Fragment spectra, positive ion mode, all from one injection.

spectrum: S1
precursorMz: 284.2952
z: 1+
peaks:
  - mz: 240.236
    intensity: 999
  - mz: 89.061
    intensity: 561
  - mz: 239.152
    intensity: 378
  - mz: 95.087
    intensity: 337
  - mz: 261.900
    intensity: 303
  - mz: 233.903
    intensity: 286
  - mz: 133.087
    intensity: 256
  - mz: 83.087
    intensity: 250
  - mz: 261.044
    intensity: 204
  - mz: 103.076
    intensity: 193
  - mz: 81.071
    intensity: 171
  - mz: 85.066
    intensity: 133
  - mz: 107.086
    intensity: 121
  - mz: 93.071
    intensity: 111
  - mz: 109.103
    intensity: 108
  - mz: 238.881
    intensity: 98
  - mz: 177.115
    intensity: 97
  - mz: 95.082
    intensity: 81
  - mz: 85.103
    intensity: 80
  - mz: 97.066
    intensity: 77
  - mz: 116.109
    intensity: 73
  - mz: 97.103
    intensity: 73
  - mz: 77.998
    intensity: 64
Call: Unknown. RT 359 s.

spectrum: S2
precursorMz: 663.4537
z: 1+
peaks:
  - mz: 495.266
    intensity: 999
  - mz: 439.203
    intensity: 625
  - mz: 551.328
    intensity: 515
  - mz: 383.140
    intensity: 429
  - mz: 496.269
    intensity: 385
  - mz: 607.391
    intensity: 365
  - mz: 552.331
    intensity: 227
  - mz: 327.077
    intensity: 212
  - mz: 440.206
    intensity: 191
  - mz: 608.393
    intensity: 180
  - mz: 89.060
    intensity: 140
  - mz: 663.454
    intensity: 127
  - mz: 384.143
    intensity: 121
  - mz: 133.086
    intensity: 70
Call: Tris(2,4-di-tert-butylphenyl)phosphate, C42H63O4P, [M+H]+, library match (level 2). SMILES CC(C)(C)c1ccc(OP(=O)(Oc2ccc(C(C)(C)C)cc2C(C)(C)C)Oc2ccc(C(C)(C)C)cc2C(C)(C)C)c(C(C)(C)C)c1. Belongs to Organic acids and derivatives > Organic phosphoric acids and derivatives. RT 364 s.
Peak formulas, by exact mass: m/z 327.077 C18H16O4P+ | m/z 383.140 C22H24O4P+ | m/z 439.203 C26H32O4P+ | m/z 495.266 C30H40O4P+ | m/z 551.328 C34H48O4P+ | m/z 607.391 C38H56O4P+ | m/z 663.454 C42H64O4P+ precursor

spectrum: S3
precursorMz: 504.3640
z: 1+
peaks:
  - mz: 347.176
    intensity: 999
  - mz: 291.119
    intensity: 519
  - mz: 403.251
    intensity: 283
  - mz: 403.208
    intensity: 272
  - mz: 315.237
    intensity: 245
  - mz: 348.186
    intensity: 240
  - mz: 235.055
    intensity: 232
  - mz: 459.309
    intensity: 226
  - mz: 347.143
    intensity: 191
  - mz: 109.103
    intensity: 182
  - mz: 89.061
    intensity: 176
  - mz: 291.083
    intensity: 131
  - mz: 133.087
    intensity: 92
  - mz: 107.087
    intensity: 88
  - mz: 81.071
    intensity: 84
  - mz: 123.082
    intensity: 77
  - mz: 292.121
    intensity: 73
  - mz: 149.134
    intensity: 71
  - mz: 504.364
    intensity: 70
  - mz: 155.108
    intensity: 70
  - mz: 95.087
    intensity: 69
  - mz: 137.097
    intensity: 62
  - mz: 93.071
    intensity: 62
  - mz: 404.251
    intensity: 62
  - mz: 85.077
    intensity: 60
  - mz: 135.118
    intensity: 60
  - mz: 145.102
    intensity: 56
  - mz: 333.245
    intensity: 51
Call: Unassigned. RT 365 s.

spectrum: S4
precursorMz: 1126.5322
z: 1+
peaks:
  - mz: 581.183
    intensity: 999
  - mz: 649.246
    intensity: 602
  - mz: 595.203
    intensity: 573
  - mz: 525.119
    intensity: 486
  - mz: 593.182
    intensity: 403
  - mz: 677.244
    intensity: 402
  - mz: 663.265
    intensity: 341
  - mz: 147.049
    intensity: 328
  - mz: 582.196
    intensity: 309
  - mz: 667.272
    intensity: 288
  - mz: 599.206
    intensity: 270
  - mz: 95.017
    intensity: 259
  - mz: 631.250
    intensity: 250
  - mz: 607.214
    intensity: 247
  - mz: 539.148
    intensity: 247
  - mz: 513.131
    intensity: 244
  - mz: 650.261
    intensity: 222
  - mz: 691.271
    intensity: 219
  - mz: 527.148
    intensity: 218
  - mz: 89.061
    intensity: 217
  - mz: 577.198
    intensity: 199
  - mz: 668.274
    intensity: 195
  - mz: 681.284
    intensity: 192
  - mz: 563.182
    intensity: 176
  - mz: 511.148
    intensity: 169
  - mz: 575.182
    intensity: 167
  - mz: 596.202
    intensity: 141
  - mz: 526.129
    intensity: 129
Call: No confident match or formula. RT 368 s.

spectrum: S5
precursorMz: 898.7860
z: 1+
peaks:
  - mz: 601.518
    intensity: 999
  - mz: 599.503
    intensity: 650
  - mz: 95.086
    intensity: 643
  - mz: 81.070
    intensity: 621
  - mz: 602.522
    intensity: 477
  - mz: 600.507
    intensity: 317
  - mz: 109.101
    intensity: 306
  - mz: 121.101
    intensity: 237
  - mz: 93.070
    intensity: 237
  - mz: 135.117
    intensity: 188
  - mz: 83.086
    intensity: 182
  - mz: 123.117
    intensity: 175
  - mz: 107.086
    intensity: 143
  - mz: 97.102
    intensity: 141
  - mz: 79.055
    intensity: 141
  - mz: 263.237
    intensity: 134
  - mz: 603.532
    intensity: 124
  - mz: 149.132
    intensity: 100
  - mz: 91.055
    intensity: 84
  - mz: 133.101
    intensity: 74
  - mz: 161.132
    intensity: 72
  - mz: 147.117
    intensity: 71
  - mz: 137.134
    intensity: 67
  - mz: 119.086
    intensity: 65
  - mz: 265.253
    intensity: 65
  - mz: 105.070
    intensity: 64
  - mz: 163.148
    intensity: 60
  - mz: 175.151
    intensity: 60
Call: [M+NH4]+ of TG 54:5, C57H100O6 (rule-based lipid annotation). RT 401 s.
Peak formulas, by exact mass: m/z 79.055 C6H7+ | m/z 81.070 C6H9+ | m/z 83.086 C6H11+ | m/z 91.055 C7H7+ | m/z 93.070 C7H9+ | m/z 95.086 C7H11+ | m/z 97.102 C7H13+ | m/z 105.070 C8H9+ | m/z 107.086 C8H11+ | m/z 109.101 C8H13+ | m/z 119.086 C9H11+ | m/z 123.117 C9H15+ | m/z 135.117 C10H15+ | m/z 147.117 C11H15+ | m/z 149.132 C11H17+ | m/z 161.132 C12H17+ | m/z 163.148 C12H19+ | m/z 263.237 C18H31O+ | m/z 265.253 C18H33O+ | m/z 599.503 C39H67O4+ | m/z 601.518 C39H69O4+

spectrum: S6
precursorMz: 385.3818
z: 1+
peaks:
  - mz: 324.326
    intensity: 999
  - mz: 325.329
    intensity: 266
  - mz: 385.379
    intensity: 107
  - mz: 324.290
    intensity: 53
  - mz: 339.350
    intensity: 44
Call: Not annotated. RT 414 s.

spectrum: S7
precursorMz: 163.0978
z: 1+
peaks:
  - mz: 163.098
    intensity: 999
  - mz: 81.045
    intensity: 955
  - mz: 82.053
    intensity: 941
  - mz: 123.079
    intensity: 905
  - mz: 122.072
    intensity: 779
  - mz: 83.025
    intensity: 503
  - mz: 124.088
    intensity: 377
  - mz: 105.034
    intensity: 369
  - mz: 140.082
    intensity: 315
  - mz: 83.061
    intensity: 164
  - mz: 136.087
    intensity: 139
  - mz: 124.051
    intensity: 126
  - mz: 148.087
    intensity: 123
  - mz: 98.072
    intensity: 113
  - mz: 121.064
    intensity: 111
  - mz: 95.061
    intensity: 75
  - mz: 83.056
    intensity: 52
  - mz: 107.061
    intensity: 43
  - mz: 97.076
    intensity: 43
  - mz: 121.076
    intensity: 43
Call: Composition C8H11N4+; not identified further. RT 418 s.
Peak formulas, by exact mass: m/z 81.045 C4H5N2+ | m/z 83.061 C4H7N2+ | m/z 95.061 C5H7N2+ | m/z 97.076 C5H9N2+ | m/z 98.072 C4H8N3+ | m/z 107.061 C6H7N2+ | m/z 121.064 C6H7N3+• | m/z 121.076 C7H9N2+ | m/z 122.072 C6H8N3+ | m/z 124.088 C6H10N3+ | m/z 136.087 C7H10N3+ | m/z 163.098 C8H11N4+ precursor

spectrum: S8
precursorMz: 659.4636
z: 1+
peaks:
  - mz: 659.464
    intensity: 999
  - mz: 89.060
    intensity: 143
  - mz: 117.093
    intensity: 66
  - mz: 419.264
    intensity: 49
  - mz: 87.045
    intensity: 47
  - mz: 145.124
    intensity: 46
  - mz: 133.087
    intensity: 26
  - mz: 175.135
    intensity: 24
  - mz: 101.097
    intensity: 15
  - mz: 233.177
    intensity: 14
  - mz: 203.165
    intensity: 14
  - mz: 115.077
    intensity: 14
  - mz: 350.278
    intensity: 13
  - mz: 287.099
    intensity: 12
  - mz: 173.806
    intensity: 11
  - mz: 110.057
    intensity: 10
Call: No confident match or formula. RT 428 s.

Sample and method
Listed for the study as a whole: Homo sapiens, environmental samples
MS platform: Orbitrap (Q-Exactive)
Study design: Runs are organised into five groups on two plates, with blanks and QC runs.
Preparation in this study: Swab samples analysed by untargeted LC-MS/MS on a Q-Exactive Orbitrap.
Material: swab
MassIVE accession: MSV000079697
